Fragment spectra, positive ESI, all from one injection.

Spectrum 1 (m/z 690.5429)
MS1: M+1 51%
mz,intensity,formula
57.0707,2,
69.0706,1,
71.0862,2,
81.0705,3,
83.0861,3,
85.1018,2,
86.0970,5,C5H12N+
95.0860,3,
109.1015,2,
121.1014,2,
124.9999,2,
135.1168,2,
184.0733,100,C5H15NO4P+
549.4879,5,C35H65O4+
Annotation: Lipid: PC O-30:1 (C38H76NO7P, [M+H]+). Sum composition; the individual chains are not resolved. Retention 1149 s. Collision energy 30.

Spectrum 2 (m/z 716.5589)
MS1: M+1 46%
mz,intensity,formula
57.0707,3,
67.0550,3,
69.0706,2,
71.0862,3,
81.0705,5,C6H9+
83.0861,3,
85.1018,2,
86.0970,6,C5H12N+
95.0860,6,C7H11+
109.1015,3,
123.1170,2,
124.9999,2,
184.0733,100,C5H15NO4P+
575.5035,7,C37H67O4+
Annotation: Lipid: PC O-32:2 (C40H78NO7P, [M+H]+). Sum composition; the individual chains are not resolved. Retention 1152 s. Collision energy 30.

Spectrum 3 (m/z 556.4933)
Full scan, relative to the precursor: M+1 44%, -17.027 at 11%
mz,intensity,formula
57.0707,21,C4H9+
69.0706,19,C5H9+
71.0863,24,C5H11+
81.0706,24,C6H9+
83.0862,19,C6H11+
85.1018,14,C6H13+
95.0861,29,C7H11+
97.1016,14,C7H13+
109.1016,18,C8H13+
135.1170,12,C10H15+
211.2056,11,C14H27O+
285.2424,100,C17H33O3+
311.2580,87,C19H35O3+
521.4567,26,C33H61O4+
Annotation: Level 3: DG 14:0_16:1 | C33H62O5 | [M+NH4]+. Chain lengths come from the fragments; sn-positions and double-bond positions are open. Retention 1152 s. Collision energy 30.

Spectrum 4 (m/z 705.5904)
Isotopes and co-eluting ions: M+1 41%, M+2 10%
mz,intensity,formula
60.0816,1,
86.0970,5,C5H12N+
104.1074,1,
125.0000,2,
184.0733,100,C5H15NO4P+
Annotation: SM 34:0;O2, C39H81N2O6P, [M+H]+; sphingomyelin by its class-specific fragments. Retention 1153 s. Collision energy 30.

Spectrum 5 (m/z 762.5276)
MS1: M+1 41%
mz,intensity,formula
57.0707,49,C4H9+
67.0550,25,C5H7+
69.0706,35,C5H9+
71.0863,50,C5H11+
81.0705,50,C6H9+
83.0861,52,C6H11+
85.1018,32,C6H13+
95.0860,79,C7H11+
97.1017,40,C7H13+
109.1015,46,C8H13+
184.0734,60,
239.2368,21,C16H31O+
265.2525,21,C18H33O+
577.5190,100,C37H69O4+
Annotation: PS 34:1, C40H76NO10P, [M+H]+; phosphatidylserine by its class-specific fragments. Sum composition; the individual chains are not resolved. Retention 1154 s. Collision energy 30.

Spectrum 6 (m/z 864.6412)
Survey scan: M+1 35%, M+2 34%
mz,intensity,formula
60.0452,9,C2H6NO+
69.0706,8,C5H9+
81.0705,10,C6H9+
83.0861,10,C6H11+
95.0860,14,C7H11+
97.1017,9,C7H13+
109.1015,8,C8H13+
184.0734,8,
256.2632,18,C16H34NO+
266.2840,17,C18H36N+
284.2946,35,C18H38NO+
302.3052,12,C18H40NO2+
522.5244,100,C34H68NO2+
604.5377,7,
Annotation: Likely formula C46H89NO13 ([M+H]+, ion C46H90NO13+). Class: Sphingolipids. (p = 1.00). Retention 1154 s. Collision energy 30.

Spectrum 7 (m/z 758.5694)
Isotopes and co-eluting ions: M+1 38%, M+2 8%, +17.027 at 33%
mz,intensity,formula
60.0816,1,
86.0970,6,C5H12N+
125.0000,2,
184.0733,100,C5H15NO4P+
Annotation: Lipid PC 34:2 (C42H80NO8P, [M+H]+); chains and positions are not fixed. (p = 0.99). Retention 1156 s. Collision energy 30.

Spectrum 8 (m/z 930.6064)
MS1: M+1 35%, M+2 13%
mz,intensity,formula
67.0550,30,C5H7+
71.0862,39,C5H11+
79.0549,23,C6H7+
81.0705,49,C6H9+
83.0861,23,C6H11+
85.1017,32,C6H13+
91.0547,33,C7H7+
93.0704,24,C7H9+
95.0860,55,C7H11+
97.1016,26,C7H13+
105.0703,21,C8H9+
109.1015,33,C8H13+
131.0856,27,C10H11+
653.5500,100,
Annotation: phosphatidylinositol; PI 40:5; C49H85O13P; [M+NH4]+. Sum composition; the individual chains are not resolved. Retention 1156 s. Collision energy 30.

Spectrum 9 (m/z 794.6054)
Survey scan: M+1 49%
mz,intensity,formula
60.0816,2,
86.0970,6,C5H12N+
104.1074,1,
124.9999,2,
184.0733,100,C5H15NO4P+
Annotation: Level 3: PC O-38:5 | C46H84NO7P | [M+H]+. Only the total of carbons and double bonds is known. Retention 1158 s. Collision energy 30.

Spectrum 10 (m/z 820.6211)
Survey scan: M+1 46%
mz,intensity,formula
60.0816,1,
86.0970,6,C5H12N+
104.1074,1,
125.0000,2,
184.0733,100,C5H15NO4P+
Annotation: Lipid: PC O-40:6 (C48H86NO7P, [M+H]+). Retention 1160 s. Collision energy 30.

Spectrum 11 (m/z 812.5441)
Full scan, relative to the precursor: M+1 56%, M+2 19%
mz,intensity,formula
57.0707,10,C4H9+
67.0550,6,C5H7+
71.0863,9,C5H11+
81.0705,8,C6H9+
85.1018,7,C6H13+
86.0970,7,C5H12N+
91.0548,5,C7H7+
95.0860,11,C7H11+
109.1016,6,C8H13+
119.0858,5,C9H11+
184.0734,100,C5H15NO4P+
185.0768,23,
186.0777,8,
341.3050,17,C21H41O3+
Annotation: Lipid PS 38:4 (C44H78NO10P, [M+H]+); chains and positions are not fixed. (p = 0.92). Retention 1160 s. Collision energy 30.

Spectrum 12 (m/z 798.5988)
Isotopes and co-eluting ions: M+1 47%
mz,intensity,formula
60.0816,2,
86.0970,6,C5H12N+
125.0000,2,
184.0734,100,C5H15NO4P+
185.0768,3,
186.0776,3,
Annotation: Ion formula C45H85NO8P+; adduct and structure open. Class: Glycerophospholipids. (p = 1.00). Retention 1160 s. Collision energy 30.

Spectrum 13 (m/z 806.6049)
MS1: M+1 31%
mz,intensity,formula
60.0816,2,
86.0970,8,C5H12N+
104.1074,2,
125.0000,2,
184.0734,100,C5H15NO4P+
185.0766,2,
Annotation: Ion formula C47H85NO7P+; adduct and structure open. Class: Glycerophospholipids. (p = 0.99). Retention 1162 s. Collision energy 30.

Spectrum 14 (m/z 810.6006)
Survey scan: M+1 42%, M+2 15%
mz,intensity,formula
60.0816,2,
86.0970,7,C5H12N+
125.0000,2,
184.0733,100,C5H15NO4P+
Annotation: Likely formula C46H84NO8P ([M+H]+, ion C46H85NO8P+). Class: Glycerophospholipids. (p = 0.93). Retention 1164 s. Collision energy 30.

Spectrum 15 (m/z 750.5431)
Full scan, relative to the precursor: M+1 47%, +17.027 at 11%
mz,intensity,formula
57.0343,45,C3H5O+
57.0707,98,C4H9+
58.0741,18,
67.0550,8,C5H7+
69.0706,7,C5H9+
71.0863,100,C5H11+
72.0896,24,
81.0705,9,C6H9+
85.1018,69,C6H13+
86.1051,19,
91.0548,6,C7H7+
95.0861,10,C7H11+
99.1173,6,C7H15+
119.0858,6,C9H11+
Annotation: Ion formula C43H77NO7P+; adduct and structure open. Class: Glycerophospholipids. (p = 0.92). Retention 1164 s. Collision energy 30.

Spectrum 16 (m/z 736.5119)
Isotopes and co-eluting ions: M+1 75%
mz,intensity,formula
57.0707,31,C4H9+
67.0549,7,C5H7+
69.0706,10,C5H9+
71.0863,32,C5H11+
81.0705,17,C6H9+
83.0861,20,C6H11+
85.1018,23,C6H13+
95.0860,28,C7H11+
97.1017,12,C7H13+
109.1015,16,C8H13+
123.1170,12,C9H15+
184.0734,100,
239.2369,9,C16H31O+
551.5035,45,C35H67O4+
Annotation: phosphatidylserine; PS 32:0; C38H74NO10P; [M+H]+. Only the total of carbons and double bonds is known. Retention 1164 s. Collision energy 30.

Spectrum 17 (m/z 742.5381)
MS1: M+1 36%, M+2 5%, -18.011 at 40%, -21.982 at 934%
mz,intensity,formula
67.0550,3,
69.0706,2,
81.0705,4,C6H9+
83.0861,2,
86.0970,6,C5H12N+
95.0860,5,C7H11+
97.1017,2,
109.1015,3,
121.1014,2,
123.1170,2,
125.0000,2,
135.1168,2,
184.0733,100,C5H15NO4P+
601.5190,5,C39H69O4+
Annotation: Ion formula C41H77NO8P+; adduct and structure open. Class: Glycerophospholipids. (p = 1.00). Retention 1166 s. Collision energy 30.

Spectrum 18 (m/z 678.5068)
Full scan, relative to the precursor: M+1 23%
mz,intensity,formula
57.0707,38,C4H9+
69.0706,26,C5H9+
71.0863,41,C5H11+
81.0705,40,C6H9+
83.0862,41,C6H11+
85.1018,28,C6H13+
95.0860,59,C7H11+
97.1017,37,C7H13+
109.1015,33,C8H13+
123.1170,21,C9H15+
135.1169,16,C10H15+
155.0103,30,C3H8O5P+
239.2368,19,C16H31O+
563.5036,100,
Annotation: Ion formula C36H73NO8P+; adduct and structure open. Class: Glycerophospholipids. (p = 1.00). Retention 1166 s. Collision energy 30.

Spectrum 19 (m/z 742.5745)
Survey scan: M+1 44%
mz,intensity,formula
60.0816,1,
67.0550,1,
81.0705,2,
83.0862,1,
86.0970,6,C5H12N+
95.0860,2,
109.1015,1,
125.0000,2,
184.0733,100,C5H15NO4P+
601.5189,3,
Annotation: ether phosphatidylcholine; PC O-34:3; C42H80NO7P; [M+H]+. Retention 1170 s. Collision energy 30.

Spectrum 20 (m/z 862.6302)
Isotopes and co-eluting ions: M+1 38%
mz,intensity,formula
60.0816,1,
86.0970,7,C5H12N+
104.1074,1,
125.0000,3,
184.0734,100,C5H15NO4P+
Annotation: [M+H]+ of PC 42:6, C50H88NO8P (rule-based lipid annotation). Sum composition; the individual chains are not resolved. Retention 1170 s. Collision energy 30.

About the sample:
Source: Homo sapiens
Mass spectrometer: Thermo Q Exactive Orbitrap
Preparation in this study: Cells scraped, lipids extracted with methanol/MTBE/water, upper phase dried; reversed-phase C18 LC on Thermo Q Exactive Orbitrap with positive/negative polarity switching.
Strain: MiaPaCa-2
Material: pancreatic cancer cells
Extract: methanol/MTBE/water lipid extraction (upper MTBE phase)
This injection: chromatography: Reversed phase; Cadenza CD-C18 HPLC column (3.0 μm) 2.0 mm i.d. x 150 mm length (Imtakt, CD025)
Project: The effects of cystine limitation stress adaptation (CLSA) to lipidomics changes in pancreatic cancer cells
